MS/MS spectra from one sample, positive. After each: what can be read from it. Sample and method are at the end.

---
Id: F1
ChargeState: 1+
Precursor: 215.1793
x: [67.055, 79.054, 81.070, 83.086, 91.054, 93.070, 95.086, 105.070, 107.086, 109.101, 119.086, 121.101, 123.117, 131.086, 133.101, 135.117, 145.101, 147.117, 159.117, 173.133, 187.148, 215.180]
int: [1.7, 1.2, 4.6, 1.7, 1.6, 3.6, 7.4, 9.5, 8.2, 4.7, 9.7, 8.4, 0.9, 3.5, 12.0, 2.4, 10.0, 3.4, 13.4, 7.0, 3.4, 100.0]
The ion is C16H23+. Retention 5.7 min.
Peak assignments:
m/z 215.180 precursor
m/z 187.148 C14H19+
m/z 173.133 C13H17+
m/z 159.117 C12H15+
m/z 147.117 C11H15+
m/z 145.101 C11H13+
m/z 135.117 C10H15+
m/z 133.101 C10H13+
m/z 131.086 C10H11+
m/z 123.117 C9H15+
m/z 121.101 C9H13+
m/z 119.086 C9H11+
m/z 109.101 C8H13+
m/z 107.086 C8H11+
m/z 105.070 C8H9+
m/z 95.086 C7H11+
m/z 93.070 C7H9+
m/z 91.054 C7H7+
m/z 83.086 C6H11+
m/z 81.070 C6H9+
m/z 79.054 C6H7+
m/z 67.055 C5H7+

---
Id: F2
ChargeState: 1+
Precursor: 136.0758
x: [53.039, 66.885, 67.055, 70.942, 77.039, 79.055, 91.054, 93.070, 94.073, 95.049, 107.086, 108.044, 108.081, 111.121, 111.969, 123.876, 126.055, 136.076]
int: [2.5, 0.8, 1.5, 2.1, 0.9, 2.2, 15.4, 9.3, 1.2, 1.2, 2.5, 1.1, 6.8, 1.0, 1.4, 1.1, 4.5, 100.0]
The ion is C8H10NO+. Retention 3.1 min.
Peak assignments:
m/z 136.076 precursor
m/z 108.081 C7H10N+
m/z 108.044 C6H6NO+
m/z 95.049 C6H7O+
m/z 93.070 C7H9+
m/z 91.054 C7H7+
m/z 79.055 C6H7+
m/z 77.039 C6H5+
m/z 67.055 C5H7+
m/z 53.039 C4H5+

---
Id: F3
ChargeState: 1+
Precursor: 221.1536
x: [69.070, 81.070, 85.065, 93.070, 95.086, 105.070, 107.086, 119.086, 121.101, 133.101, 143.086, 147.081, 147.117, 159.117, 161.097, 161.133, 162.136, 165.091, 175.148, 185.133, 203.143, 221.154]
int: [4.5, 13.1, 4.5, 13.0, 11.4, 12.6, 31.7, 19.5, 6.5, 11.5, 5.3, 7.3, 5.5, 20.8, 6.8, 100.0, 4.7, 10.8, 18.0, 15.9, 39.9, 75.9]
Likely formula C14H20O2 ([M+H]+, ion C14H21O2+). Retention 5.8 min.
Peak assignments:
m/z 221.154 precursor
m/z 203.143 C14H19O+
m/z 185.133 C14H17+
m/z 175.148 C13H19+
m/z 165.091 C10H13O2+
m/z 161.133 C12H17+
m/z 161.097 C11H13O+
m/z 159.117 C12H15+
m/z 147.117 C11H15+
m/z 147.081 C10H11O+
m/z 143.086 C11H11+
m/z 133.101 C10H13+
m/z 121.101 C9H13+
m/z 119.086 C9H11+
m/z 107.086 C8H11+
m/z 105.070 C8H9+
m/z 95.086 C7H11+
m/z 93.070 C7H9+
m/z 85.065 C5H9O+
m/z 81.070 C6H9+
m/z 69.070 C5H9+

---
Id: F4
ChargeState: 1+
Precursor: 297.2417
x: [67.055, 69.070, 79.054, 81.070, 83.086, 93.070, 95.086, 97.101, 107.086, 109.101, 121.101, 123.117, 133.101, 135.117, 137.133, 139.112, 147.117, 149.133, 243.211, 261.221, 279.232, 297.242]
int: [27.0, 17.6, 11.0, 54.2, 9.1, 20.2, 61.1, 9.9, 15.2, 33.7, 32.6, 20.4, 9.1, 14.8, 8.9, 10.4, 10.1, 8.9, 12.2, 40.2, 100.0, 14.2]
The ion is C18H33O3+. Retention 6.2 min.
Peak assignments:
m/z 297.242 precursor
m/z 279.232 C18H31O2+
m/z 261.221 C18H29O+
m/z 243.211 C18H27+
m/z 149.133 C11H17+
m/z 147.117 C11H15+
m/z 139.112 C9H15O+
m/z 137.133 C10H17+
m/z 135.117 C10H15+
m/z 133.101 C10H13+
m/z 123.117 C9H15+
m/z 121.101 C9H13+
m/z 109.101 C8H13+
m/z 107.086 C8H11+
m/z 97.101 C7H13+
m/z 95.086 C7H11+
m/z 93.070 C7H9+
m/z 83.086 C6H11+
m/z 81.070 C6H9+
m/z 79.054 C6H7+
m/z 69.070 C5H9+
m/z 67.055 C5H7+

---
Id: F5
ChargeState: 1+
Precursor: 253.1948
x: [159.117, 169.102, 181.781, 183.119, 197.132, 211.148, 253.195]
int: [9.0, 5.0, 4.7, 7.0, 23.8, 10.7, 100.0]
The ion is C19H25+. Possibly formed in the source. Retention 6.3 min.
Peak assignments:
m/z 253.195 precursor
m/z 211.148 C16H19+
m/z 197.132 C15H17+
m/z 169.102 C13H13+
m/z 159.117 C12H15+

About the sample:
Species: Rattus norvegicus
MS platform: Q Exactive
Preparation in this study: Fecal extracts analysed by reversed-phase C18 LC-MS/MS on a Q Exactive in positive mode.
Material: feces
Treatment: control diet
Title: ONR Primary - Rat - fecal
